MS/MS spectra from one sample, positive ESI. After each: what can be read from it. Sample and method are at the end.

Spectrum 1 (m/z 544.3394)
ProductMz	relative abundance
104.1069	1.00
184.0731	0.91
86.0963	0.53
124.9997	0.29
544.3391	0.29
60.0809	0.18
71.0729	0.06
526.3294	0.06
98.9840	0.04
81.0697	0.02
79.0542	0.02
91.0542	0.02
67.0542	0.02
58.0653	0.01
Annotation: Fragments are those of a lysophosphatidylcholine. Mass fits LPC 20:4, C28H50NO7P, as [M+H]+. RT 7.4 min.
Fragment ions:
- m/z 60.0809 C3H10N+
- m/z 86.0963 C5H12N+
- m/z 104.1069 C5H14NO+
- m/z 124.9997 C2H6O4P+
- m/z 184.0731 C5H15NO4P+
- m/z 526.3294 C28H49NO6P+ (loss of H2O)
- m/z 544.3391 C28H51NO7P+ (precursor)

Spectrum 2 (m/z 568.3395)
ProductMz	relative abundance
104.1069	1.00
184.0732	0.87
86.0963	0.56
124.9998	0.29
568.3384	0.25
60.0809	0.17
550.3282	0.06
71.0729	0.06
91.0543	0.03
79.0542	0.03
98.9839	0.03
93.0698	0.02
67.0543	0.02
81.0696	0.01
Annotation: Fragments are those of a lysophosphatidylcholine. Mass fits LPC 22:6, C30H50NO7P, as [M+H]+. RT 7.4 min.
Fragment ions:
- m/z 60.0809 C3H10N+
- m/z 86.0963 C5H12N+
- m/z 104.1069 C5H14NO+
- m/z 124.9998 C2H6O4P+
- m/z 184.0732 C5H15NO4P+
- m/z 550.3282 C30H49NO6P+ (loss of H2O)
- m/z 568.3384 C30H51NO7P+ (precursor)

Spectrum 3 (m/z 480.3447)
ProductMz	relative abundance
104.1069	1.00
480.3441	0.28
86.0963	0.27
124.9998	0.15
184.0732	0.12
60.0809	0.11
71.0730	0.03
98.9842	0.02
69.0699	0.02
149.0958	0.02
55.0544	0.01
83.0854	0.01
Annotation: The ion is C24H51NO6P+. Class: Glycerophospholipids. RT 7.4 min.
Fragment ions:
- m/z 60.0809 C3H10N+
- m/z 86.0963 C5H12N+
- m/z 104.1069 C5H14NO+
- m/z 124.9998 C2H6O4P+
- m/z 184.0732 C5H15NO4P+
- m/z 480.3441 C24H51NO6P+ (precursor)

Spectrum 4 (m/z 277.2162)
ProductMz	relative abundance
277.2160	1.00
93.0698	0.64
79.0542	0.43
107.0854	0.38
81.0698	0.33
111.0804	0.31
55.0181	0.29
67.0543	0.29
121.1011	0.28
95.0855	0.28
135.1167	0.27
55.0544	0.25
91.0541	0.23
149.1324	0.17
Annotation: The ion is C18H29O2+. RT 7.5 min.
Fragment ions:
- m/z 55.0181 C3H3O+
- m/z 55.0544 C4H7+
- m/z 67.0543 C5H7+
- m/z 79.0542 C6H7+
- m/z 81.0698 C6H9+
- m/z 91.0541 C7H7+
- m/z 93.0698 C7H9+
- m/z 95.0855 C7H11+
- m/z 107.0854 C8H11+
- m/z 111.0804 C7H11O+
- m/z 121.1011 C9H13+
- m/z 135.1167 C10H15+
- m/z 149.1324 C11H17+
- m/z 277.2160 C18H29O2+ (precursor)

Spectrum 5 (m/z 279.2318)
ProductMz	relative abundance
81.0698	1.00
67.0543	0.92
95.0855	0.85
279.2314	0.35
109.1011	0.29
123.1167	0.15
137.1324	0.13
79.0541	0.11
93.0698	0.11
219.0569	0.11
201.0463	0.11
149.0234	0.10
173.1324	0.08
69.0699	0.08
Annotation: The ion is C18H31O2+. Class: Fatty Acyls. RT 7.5 min.
Fragment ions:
- m/z 67.0543 C5H7+
- m/z 69.0699 C5H9+
- m/z 79.0541 C6H7+
- m/z 81.0698 C6H9+
- m/z 93.0698 C7H9+
- m/z 95.0855 C7H11+
- m/z 109.1011 C8H13+
- m/z 123.1167 C9H15+
- m/z 137.1324 C10H17+
- m/z 279.2314 C18H31O2+ (precursor)

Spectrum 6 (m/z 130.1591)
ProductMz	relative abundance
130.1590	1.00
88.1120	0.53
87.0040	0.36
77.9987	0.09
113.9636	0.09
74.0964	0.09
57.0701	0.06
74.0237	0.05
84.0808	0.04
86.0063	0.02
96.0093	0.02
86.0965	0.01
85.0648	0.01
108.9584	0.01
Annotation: The ion is C8H20N+. Class: Organonitrogen compounds. RT 7.5 min.
Fragment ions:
- m/z 57.0701 C4H9+ (loss of C4H11N)
- m/z 74.0964 C4H12N+ (loss of C4H8)
- m/z 88.1120 C5H14N+ (loss of C3H6)
- m/z 130.1590 C8H20N+ (precursor)

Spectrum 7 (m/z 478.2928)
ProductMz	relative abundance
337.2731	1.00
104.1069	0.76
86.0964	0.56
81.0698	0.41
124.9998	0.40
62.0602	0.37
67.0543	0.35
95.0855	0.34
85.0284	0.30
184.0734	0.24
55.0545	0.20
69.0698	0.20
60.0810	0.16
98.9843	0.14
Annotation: The ion is C23H45NO7P+. Class: Glycerophospholipids. RT 7.5 min.
Fragment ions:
- m/z 55.0545 C4H7+
- m/z 60.0810 C3H10N+
- m/z 62.0602 C2H8NO+
- m/z 67.0543 C5H7+
- m/z 69.0698 C5H9+
- m/z 81.0698 C6H9+
- m/z 85.0284 C4H5O2+
- m/z 86.0964 C5H12N+
- m/z 95.0855 C7H11+
- m/z 98.9843 H4O4P+
- m/z 104.1069 C5H14NO+
- m/z 124.9998 C2H6O4P+
- m/z 184.0734 C5H15NO4P+
- m/z 337.2731 C21H37O3+

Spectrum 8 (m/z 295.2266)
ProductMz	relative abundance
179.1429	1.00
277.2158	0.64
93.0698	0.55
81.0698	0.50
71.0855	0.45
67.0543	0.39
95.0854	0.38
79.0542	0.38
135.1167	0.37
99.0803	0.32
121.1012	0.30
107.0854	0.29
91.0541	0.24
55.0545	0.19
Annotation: The ion is C18H31O3+. RT 7.5 min.
Fragment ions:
- m/z 55.0545 C4H7+
- m/z 67.0543 C5H7+
- m/z 71.0855 C5H11+
- m/z 79.0542 C6H7+
- m/z 81.0698 C6H9+
- m/z 91.0541 C7H7+
- m/z 93.0698 C7H9+
- m/z 95.0854 C7H11+
- m/z 99.0803 C6H11O+
- m/z 107.0854 C8H11+
- m/z 121.1012 C9H13+
- m/z 135.1167 C10H15+
- m/z 179.1429 C12H19O+
- m/z 277.2158 C18H29O2+ (loss of H2O)

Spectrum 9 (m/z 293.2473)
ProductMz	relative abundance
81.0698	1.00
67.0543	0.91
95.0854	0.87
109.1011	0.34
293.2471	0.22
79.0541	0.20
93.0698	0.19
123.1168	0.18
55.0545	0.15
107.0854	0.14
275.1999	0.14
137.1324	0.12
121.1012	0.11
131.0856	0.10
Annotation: The ion is C19H33O2+. Class: Fatty Acyls. RT 7.5 min.
Fragment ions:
- m/z 55.0545 C4H7+
- m/z 67.0543 C5H7+
- m/z 79.0541 C6H7+
- m/z 81.0698 C6H9+
- m/z 93.0698 C7H9+
- m/z 95.0854 C7H11+
- m/z 107.0854 C8H11+
- m/z 109.1011 C8H13+
- m/z 121.1012 C9H13+
- m/z 123.1168 C9H15+
- m/z 131.0856 C10H11+
- m/z 137.1324 C10H17+
- m/z 293.2471 C19H33O2+ (precursor)

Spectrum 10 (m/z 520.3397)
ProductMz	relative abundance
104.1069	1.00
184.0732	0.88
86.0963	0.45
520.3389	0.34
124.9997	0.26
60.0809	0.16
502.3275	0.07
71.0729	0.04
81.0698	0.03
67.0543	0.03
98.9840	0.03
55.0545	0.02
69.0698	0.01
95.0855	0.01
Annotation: Fragments are those of a lysophosphatidylcholine. Mass fits LPC 18:2, C26H50NO7P, as [M+H]+. RT 7.5 min.
Fragment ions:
- m/z 60.0809 C3H10N+
- m/z 86.0963 C5H12N+
- m/z 104.1069 C5H14NO+
- m/z 124.9997 C2H6O4P+
- m/z 184.0732 C5H15NO4P+
- m/z 502.3275 C26H49NO6P+ (loss of H2O)
- m/z 520.3389 C26H51NO7P+ (precursor)

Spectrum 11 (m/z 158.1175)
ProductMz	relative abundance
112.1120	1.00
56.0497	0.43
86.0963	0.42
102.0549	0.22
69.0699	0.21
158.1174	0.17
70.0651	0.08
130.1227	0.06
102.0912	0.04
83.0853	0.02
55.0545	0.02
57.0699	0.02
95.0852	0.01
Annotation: Ion C8H16NO2+, likely [M+H]+ of C8H15NO2; structure open. Class: Carboxylic acids and derivatives. RT 7.5 min.
Chance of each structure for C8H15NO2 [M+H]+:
- 2-(ethenylamino)-4-methylpentanoic acid, C=CNC(CC(C)C)C(=O)O: 13%
- 2-methyl-4-(2-methylpropyl)-1,3-oxazolidin-5-one, CC(C)CC1NC(C)OC1=O: 4%
- something else: 83%
Fragment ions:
- m/z 56.0497 C3H6N+
- m/z 69.0699 C5H9+ (loss of C3H7NO2)
- m/z 70.0651 C4H8N+ (loss of C4H8O2)
- m/z 86.0963 C5H12N+ (loss of C3H4O2)
- m/z 102.0549 C4H8NO2+ (loss of C4H8)
- m/z 102.0912 C5H12NO+ (loss of C3H4O)
- m/z 112.1120 C7H14N+ (loss of CH2O2)
- m/z 130.1227 C7H16NO+ (loss of CO)
- m/z 158.1174 C8H16NO2+ (precursor)

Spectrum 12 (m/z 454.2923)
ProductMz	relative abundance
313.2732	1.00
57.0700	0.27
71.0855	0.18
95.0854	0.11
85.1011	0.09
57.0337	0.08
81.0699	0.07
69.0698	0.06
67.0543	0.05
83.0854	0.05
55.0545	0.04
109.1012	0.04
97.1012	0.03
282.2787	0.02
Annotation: lysophosphatidylethanolamine; LPE 16:0; C21H44NO7P; [M+H]+. The spectrum gives chain length, not branching or attachment site. RT 7.5 min.
Fragment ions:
- m/z 55.0545 C4H7+
- m/z 57.0337 C3H5O+
- m/z 57.0700 C4H9+
- m/z 67.0543 C5H7+
- m/z 69.0698 C5H9+
- m/z 71.0855 C5H11+
- m/z 81.0699 C6H9+
- m/z 83.0854 C6H11+
- m/z 85.1011 C6H13+
- m/z 95.0854 C7H11+
- m/z 109.1012 C8H13+
- m/z 313.2732 C19H37O3+

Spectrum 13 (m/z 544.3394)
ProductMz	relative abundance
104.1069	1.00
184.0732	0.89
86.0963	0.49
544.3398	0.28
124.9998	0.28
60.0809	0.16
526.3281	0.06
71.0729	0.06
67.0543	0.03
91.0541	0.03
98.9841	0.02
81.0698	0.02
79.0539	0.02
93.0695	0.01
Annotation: lysophosphatidylcholine; LPC 20:4; C28H50NO7P; [M+H]+. RT 7.5 min.
Fragment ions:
- m/z 60.0809 C3H10N+
- m/z 86.0963 C5H12N+
- m/z 104.1069 C5H14NO+
- m/z 124.9998 C2H6O4P+
- m/z 184.0732 C5H15NO4P+
- m/z 526.3281 C28H49NO6P+ (loss of H2O)
- m/z 544.3398 C28H51NO7P+ (precursor)

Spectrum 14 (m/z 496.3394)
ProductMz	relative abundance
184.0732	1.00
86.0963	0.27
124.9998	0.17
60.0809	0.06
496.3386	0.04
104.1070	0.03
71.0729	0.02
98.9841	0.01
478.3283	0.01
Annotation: Level 3: LPC 16:0 | C24H50NO7P | [M+H]+. RT 7.5 min.
Fragment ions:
- m/z 60.0809 C3H10N+
- m/z 86.0963 C5H12N+
- m/z 124.9998 C2H6O4P+
- m/z 184.0732 C5H15NO4P+
- m/z 496.3386 C24H51NO7P+ (precursor)

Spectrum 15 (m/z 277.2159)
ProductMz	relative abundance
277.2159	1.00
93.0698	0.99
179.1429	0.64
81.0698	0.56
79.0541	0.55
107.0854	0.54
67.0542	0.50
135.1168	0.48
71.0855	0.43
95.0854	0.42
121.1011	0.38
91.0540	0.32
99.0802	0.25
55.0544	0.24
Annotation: The ion is C18H29O2+. RT 7.5 min.
Fragment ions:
- m/z 55.0544 C4H7+
- m/z 67.0542 C5H7+
- m/z 71.0855 C5H11+
- m/z 79.0541 C6H7+
- m/z 81.0698 C6H9+
- m/z 91.0540 C7H7+
- m/z 93.0698 C7H9+
- m/z 95.0854 C7H11+
- m/z 99.0802 C6H11O+
- m/z 107.0854 C8H11+
- m/z 121.1011 C9H13+
- m/z 135.1168 C10H15+
- m/z 179.1429 C12H19O+ (loss of C6H10O)
- m/z 277.2159 C18H29O2+ (precursor)

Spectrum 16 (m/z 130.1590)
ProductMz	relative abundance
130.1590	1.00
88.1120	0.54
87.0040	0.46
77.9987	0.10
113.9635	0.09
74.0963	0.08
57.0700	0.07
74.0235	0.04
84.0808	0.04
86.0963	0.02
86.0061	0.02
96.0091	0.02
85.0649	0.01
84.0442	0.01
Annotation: The ion is C8H20N+. Class: Organonitrogen compounds. RT 7.5 min.
Fragment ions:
- m/z 57.0700 C4H9+ (loss of C4H11N)
- m/z 74.0963 C4H12N+ (loss of C4H8)
- m/z 86.0963 C5H12N+ (loss of C3H8)
- m/z 88.1120 C5H14N+ (loss of C3H6)
- m/z 130.1590 C8H20N+ (precursor)

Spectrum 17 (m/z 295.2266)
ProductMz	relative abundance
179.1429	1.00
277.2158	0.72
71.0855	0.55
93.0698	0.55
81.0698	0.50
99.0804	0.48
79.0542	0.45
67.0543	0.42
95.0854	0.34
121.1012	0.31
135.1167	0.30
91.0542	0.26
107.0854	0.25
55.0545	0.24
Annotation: The ion is C18H31O3+. Class: Fatty Acyls. RT 7.5 min.
Fragment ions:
- m/z 55.0545 C4H7+
- m/z 67.0543 C5H7+
- m/z 71.0855 C5H11+
- m/z 79.0542 C6H7+
- m/z 81.0698 C6H9+
- m/z 91.0542 C7H7+
- m/z 93.0698 C7H9+
- m/z 95.0854 C7H11+
- m/z 99.0804 C6H11O+
- m/z 107.0854 C8H11+
- m/z 121.1012 C9H13+
- m/z 135.1167 C10H15+
- m/z 179.1429 C12H19O+
- m/z 277.2158 C18H29O2+ (loss of H2O)

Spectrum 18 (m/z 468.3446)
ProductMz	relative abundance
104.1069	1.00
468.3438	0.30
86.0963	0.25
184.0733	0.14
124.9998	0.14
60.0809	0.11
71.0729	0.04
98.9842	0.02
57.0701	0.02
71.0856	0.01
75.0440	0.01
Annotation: The ion is C23H51NO6P+. Class: Glycerophospholipids. Possibly formed in the source. RT 7.5 min.
Fragment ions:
- m/z 60.0809 C3H10N+
- m/z 86.0963 C5H12N+
- m/z 104.1069 C5H14NO+
- m/z 124.9998 C2H6O4P+
- m/z 184.0733 C5H15NO4P+
- m/z 468.3438 C23H51NO6P+ (precursor)

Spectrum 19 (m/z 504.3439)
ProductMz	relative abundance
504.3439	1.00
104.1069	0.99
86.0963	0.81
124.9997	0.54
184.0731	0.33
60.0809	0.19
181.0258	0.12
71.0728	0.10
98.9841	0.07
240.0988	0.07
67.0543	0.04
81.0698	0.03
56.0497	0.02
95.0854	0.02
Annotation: Ion C26H51NO6P+, likely [M+H]+ of C26H50NO6P; structure open. Class: Glycerophospholipids. RT 7.5 min.
Fragment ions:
- m/z 60.0809 C3H10N+
- m/z 86.0963 C5H12N+
- m/z 98.9841 H4O4P+
- m/z 104.1069 C5H14NO+
- m/z 124.9997 C2H6O4P+
- m/z 181.0258 C5H10O5P+
- m/z 184.0731 C5H15NO4P+
- m/z 240.0988 C8H19NO5P+
- m/z 504.3439 C26H51NO6P+ (precursor)

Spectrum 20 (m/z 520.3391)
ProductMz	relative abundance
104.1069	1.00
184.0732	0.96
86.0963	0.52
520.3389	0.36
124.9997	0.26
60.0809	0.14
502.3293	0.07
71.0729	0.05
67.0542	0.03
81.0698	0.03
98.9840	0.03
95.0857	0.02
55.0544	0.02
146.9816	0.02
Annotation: Fragments are those of a lysophosphatidylcholine. Mass fits LPC 18:2, C26H50NO7P, as [M+H]+. RT 7.5 min.
Fragment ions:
- m/z 60.0809 C3H10N+
- m/z 86.0963 C5H12N+
- m/z 104.1069 C5H14NO+
- m/z 124.9997 C2H6O4P+
- m/z 184.0732 C5H15NO4P+
- m/z 502.3293 C26H49NO6P+ (loss of H2O)
- m/z 520.3389 C26H51NO7P+ (precursor)

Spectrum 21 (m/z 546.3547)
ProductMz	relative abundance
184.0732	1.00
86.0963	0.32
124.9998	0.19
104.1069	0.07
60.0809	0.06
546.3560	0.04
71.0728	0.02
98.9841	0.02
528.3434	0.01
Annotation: [M+H]+ of LPC 20:3, C28H52NO7P (rule-based lipid annotation). RT 7.5 min.
Fragment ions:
- m/z 60.0809 C3H10N+
- m/z 86.0963 C5H12N+
- m/z 104.1069 C5H14NO+
- m/z 124.9998 C2H6O4P+
- m/z 184.0732 C5H15NO4P+
- m/z 546.3560 C28H53NO7P+ (precursor)

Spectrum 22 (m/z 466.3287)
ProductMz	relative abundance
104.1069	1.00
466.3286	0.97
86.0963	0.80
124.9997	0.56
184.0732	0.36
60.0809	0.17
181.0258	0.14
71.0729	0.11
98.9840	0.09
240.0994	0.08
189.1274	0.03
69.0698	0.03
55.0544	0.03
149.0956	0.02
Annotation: [M+H]+ of LPC O-15:1, C23H48NO6P. RT 7.5 min.
Fragment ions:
- m/z 60.0809 C3H10N+
- m/z 86.0963 C5H12N+
- m/z 98.9840 H4O4P+
- m/z 104.1069 C5H14NO+
- m/z 124.9997 C2H6O4P+
- m/z 181.0258 C5H10O5P+
- m/z 184.0732 C5H15NO4P+
- m/z 240.0994 C8H19NO5P+
- m/z 466.3286 C23H49NO6P+ (precursor)

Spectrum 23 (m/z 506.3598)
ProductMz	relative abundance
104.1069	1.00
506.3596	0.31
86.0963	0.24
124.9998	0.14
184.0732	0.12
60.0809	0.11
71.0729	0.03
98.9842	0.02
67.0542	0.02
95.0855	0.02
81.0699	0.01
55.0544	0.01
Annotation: Ion C26H53NO6P+, likely [M+H]+ of C26H52NO6P; structure open. Class: Glycerophospholipids. RT 7.5 min.
Fragment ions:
- m/z 60.0809 C3H10N+
- m/z 86.0963 C5H12N+
- m/z 104.1069 C5H14NO+
- m/z 124.9998 C2H6O4P+
- m/z 184.0732 C5H15NO4P+
- m/z 506.3596 C26H53NO6P+ (precursor)

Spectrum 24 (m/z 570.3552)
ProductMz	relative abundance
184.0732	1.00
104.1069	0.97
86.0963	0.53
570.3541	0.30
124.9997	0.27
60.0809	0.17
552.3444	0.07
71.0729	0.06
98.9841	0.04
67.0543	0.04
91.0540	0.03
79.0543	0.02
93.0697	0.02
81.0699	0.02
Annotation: Lipid: LPC 22:5 (C30H52NO7P, [M+H]+). RT 7.6 min.
Fragment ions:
- m/z 60.0809 C3H10N+
- m/z 86.0963 C5H12N+
- m/z 104.1069 C5H14NO+
- m/z 124.9997 C2H6O4P+
- m/z 184.0732 C5H15NO4P+
- m/z 552.3444 C30H51NO6P+ (loss of H2O)
- m/z 570.3541 C30H53NO7P+ (precursor)

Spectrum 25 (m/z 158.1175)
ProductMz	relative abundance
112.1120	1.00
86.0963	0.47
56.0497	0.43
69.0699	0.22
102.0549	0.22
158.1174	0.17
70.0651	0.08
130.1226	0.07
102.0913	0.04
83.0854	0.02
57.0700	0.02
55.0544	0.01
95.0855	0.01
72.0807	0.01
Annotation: Ion C8H16NO2+, likely [M+H]+ of C8H15NO2; structure open. Class: Carboxylic acids and derivatives. RT 7.6 min.
Chance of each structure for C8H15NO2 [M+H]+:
- 2-(ethenylamino)-4-methylpentanoic acid, C=CNC(CC(C)C)C(=O)O: 13%
- 2-methyl-4-(2-methylpropyl)-1,3-oxazolidin-5-one, CC(C)CC1NC(C)OC1=O: 4%
- something else: 83%
Fragment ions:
- m/z 56.0497 C3H6N+
- m/z 69.0699 C5H9+ (loss of C3H7NO2)
- m/z 70.0651 C4H8N+ (loss of C4H8O2)
- m/z 86.0963 C5H12N+ (loss of C3H4O2)
- m/z 102.0549 C4H8NO2+ (loss of C4H8)
- m/z 112.1120 C7H14N+ (loss of CH2O2)
- m/z 130.1226 C7H16NO+ (loss of CO)
- m/z 158.1174 C8H16NO2+ (precursor)

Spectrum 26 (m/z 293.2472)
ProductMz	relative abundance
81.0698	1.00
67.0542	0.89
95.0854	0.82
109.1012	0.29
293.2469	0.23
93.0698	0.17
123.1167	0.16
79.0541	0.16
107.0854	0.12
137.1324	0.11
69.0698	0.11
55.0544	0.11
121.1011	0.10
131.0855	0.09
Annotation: The ion is C19H33O2+. Class: Fatty Acyls. RT 7.6 min.
Fragment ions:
- m/z 55.0544 C4H7+
- m/z 67.0542 C5H7+
- m/z 69.0698 C5H9+
- m/z 79.0541 C6H7+
- m/z 81.0698 C6H9+
- m/z 93.0698 C7H9+
- m/z 95.0854 C7H11+
- m/z 107.0854 C8H11+
- m/z 109.1012 C8H13+
- m/z 121.1011 C9H13+
- m/z 123.1167 C9H15+
- m/z 131.0855 C10H11+
- m/z 137.1324 C10H17+
- m/z 293.2469 C19H33O2+ (precursor)

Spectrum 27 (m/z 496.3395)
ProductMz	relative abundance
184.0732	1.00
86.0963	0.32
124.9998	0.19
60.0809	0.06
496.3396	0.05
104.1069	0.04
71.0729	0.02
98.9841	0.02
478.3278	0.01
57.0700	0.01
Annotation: lysophosphatidylcholine; LPC 16:0; C24H50NO7P; [M+H]+. RT 7.6 min.
Fragment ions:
- m/z 60.0809 C3H10N+
- m/z 86.0963 C5H12N+
- m/z 104.1069 C5H14NO+
- m/z 124.9998 C2H6O4P+
- m/z 184.0732 C5H15NO4P+
- m/z 496.3396 C24H51NO7P+ (precursor)

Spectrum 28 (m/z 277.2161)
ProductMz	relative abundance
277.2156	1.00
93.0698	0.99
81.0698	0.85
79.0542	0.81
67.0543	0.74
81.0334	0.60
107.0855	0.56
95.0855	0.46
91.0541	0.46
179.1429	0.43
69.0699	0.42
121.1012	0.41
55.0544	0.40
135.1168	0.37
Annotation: The ion is C18H29O2+. RT 7.6 min.
Fragment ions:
- m/z 55.0544 C4H7+
- m/z 67.0543 C5H7+
- m/z 69.0699 C5H9+
- m/z 79.0542 C6H7+
- m/z 81.0334 C5H5O+
- m/z 81.0698 C6H9+
- m/z 91.0541 C7H7+
- m/z 93.0698 C7H9+
- m/z 95.0855 C7H11+
- m/z 107.0855 C8H11+
- m/z 121.1012 C9H13+
- m/z 135.1168 C10H15+
- m/z 179.1429 C12H19O+ (loss of C6H10O)
- m/z 277.2156 C18H29O2+ (precursor)

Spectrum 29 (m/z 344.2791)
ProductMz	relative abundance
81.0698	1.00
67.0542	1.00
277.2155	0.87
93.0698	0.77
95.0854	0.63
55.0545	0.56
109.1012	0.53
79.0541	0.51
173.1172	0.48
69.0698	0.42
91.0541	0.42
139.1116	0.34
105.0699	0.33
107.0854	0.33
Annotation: The ion is C19H38NO4+. RT 7.6 min.
Fragment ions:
- m/z 55.0545 C4H7+
- m/z 67.0542 C5H7+
- m/z 69.0698 C5H9+
- m/z 79.0541 C6H7+
- m/z 81.0698 C6H9+
- m/z 91.0541 C7H7+
- m/z 93.0698 C7H9+
- m/z 95.0854 C7H11+
- m/z 105.0699 C8H9+
- m/z 107.0854 C8H11+
- m/z 109.1012 C8H13+
- m/z 139.1116 C9H15O+
- m/z 173.1172 C9H17O3+
- m/z 277.2155 C18H29O2+ (loss of CH9NO2)

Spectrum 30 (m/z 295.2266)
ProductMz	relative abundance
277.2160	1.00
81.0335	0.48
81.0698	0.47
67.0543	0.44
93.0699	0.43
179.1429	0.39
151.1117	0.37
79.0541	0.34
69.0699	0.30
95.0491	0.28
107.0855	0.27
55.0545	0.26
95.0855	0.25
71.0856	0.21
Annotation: The ion is C18H31O3+. RT 7.6 min.
Fragment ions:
- m/z 55.0545 C4H7+
- m/z 67.0543 C5H7+
- m/z 69.0699 C5H9+
- m/z 71.0856 C5H11+
- m/z 79.0541 C6H7+
- m/z 81.0335 C5H5O+
- m/z 81.0698 C6H9+
- m/z 93.0699 C7H9+
- m/z 95.0491 C6H7O+
- m/z 95.0855 C7H11+
- m/z 107.0855 C8H11+
- m/z 151.1117 C10H15O+
- m/z 179.1429 C12H19O+
- m/z 277.2160 C18H29O2+ (loss of H2O)

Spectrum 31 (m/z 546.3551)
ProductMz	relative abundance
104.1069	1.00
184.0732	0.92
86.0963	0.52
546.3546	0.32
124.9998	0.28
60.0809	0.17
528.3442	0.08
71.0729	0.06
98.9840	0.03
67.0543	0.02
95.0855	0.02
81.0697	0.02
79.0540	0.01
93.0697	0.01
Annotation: LPC 20:3, C28H52NO7P, [M+H]+; lysophosphatidylcholine by its class-specific fragments. RT 7.6 min.
Fragment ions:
- m/z 60.0809 C3H10N+
- m/z 86.0963 C5H12N+
- m/z 104.1069 C5H14NO+
- m/z 124.9998 C2H6O4P+
- m/z 184.0732 C5H15NO4P+
- m/z 528.3442 C28H51NO6P+ (loss of H2O)
- m/z 546.3546 C28H53NO7P+ (precursor)

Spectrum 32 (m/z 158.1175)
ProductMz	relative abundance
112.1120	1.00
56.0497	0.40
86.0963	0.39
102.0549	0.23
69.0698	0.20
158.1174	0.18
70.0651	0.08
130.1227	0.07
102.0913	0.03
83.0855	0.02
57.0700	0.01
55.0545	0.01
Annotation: Ion C8H16NO2+, likely [M+H]+ of C8H15NO2; structure open. Class: Carboxylic acids and derivatives. RT 7.6 min.
Chance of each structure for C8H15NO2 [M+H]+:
- 2-(ethenylamino)-4-methylpentanoic acid, C=CNC(CC(C)C)C(=O)O: 13%
- 2-methyl-4-(2-methylpropyl)-1,3-oxazolidin-5-one, CC(C)CC1NC(C)OC1=O: 4%
- something else: 83%
Fragment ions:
- m/z 56.0497 C3H6N+
- m/z 69.0698 C5H9+ (loss of C3H7NO2)
- m/z 70.0651 C4H8N+ (loss of C4H8O2)
- m/z 86.0963 C5H12N+ (loss of C3H4O2)
- m/z 102.0549 C4H8NO2+ (loss of C4H8)
- m/z 112.1120 C7H14N+ (loss of CH2O2)
- m/z 130.1227 C7H16NO+ (loss of CO)
- m/z 158.1174 C8H16NO2+ (precursor)

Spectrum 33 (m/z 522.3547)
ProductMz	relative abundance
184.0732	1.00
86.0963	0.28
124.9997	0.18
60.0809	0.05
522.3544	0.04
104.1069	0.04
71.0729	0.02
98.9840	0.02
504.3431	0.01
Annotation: [M+H]+ of LPC 18:1, C26H52NO7P (rule-based lipid annotation). RT 7.6 min.
Fragment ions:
- m/z 60.0809 C3H10N+
- m/z 86.0963 C5H12N+
- m/z 124.9997 C2H6O4P+
- m/z 184.0732 C5H15NO4P+
- m/z 522.3544 C26H53NO7P+ (precursor)

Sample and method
Species: Mus musculus
MS platform: Q Exactive
Study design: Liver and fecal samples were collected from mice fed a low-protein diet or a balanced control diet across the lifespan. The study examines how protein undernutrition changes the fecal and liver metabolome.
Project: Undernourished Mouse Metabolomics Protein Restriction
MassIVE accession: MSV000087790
